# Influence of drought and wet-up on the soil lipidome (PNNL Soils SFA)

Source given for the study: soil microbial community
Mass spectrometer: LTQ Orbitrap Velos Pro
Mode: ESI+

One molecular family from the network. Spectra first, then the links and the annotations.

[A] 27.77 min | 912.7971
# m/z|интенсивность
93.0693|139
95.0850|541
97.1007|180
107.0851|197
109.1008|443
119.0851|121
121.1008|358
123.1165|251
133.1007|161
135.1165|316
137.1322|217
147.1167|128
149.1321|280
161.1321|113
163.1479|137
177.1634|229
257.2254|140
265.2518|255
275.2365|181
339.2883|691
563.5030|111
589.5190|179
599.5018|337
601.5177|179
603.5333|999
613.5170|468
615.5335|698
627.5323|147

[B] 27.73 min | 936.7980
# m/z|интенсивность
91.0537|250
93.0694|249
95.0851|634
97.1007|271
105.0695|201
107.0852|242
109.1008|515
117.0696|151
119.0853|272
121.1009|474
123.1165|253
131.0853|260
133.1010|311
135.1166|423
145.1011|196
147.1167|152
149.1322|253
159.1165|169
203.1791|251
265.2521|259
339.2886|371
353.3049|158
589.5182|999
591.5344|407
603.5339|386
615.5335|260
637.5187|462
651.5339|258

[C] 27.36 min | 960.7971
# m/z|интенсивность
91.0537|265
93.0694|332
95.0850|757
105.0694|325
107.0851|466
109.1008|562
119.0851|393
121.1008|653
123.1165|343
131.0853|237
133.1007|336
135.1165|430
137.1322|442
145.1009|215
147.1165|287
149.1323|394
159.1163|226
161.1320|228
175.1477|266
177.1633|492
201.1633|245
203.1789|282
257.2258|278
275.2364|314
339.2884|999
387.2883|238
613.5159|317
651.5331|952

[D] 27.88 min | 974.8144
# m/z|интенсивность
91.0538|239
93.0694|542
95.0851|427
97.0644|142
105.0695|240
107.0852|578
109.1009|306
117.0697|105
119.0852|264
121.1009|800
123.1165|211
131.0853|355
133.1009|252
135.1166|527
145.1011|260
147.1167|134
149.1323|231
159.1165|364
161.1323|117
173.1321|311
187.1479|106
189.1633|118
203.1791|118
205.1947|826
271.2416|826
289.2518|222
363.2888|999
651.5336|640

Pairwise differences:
C = A +C4 (48.0000)
B = A +C2 (24.0009)
D = C +CH2 (14.0173)

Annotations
A: Fragments: 615.5335 C40H71O4+, 603.5333 C39H71O4+, 339.2883 C21H39O3+. Lipid: TG 55:5 (C58H102O6, [M+NH4]+).
C: Lipid: TG 59:9 (C62H102O6, [M+NH4]+).
B: [M+NH4]+ of TG 57:7, C60H102O6 (rule-based lipid annotation).
D: triacylglycerol; TG 60:9; C63H104O6; [M+NH4]+.
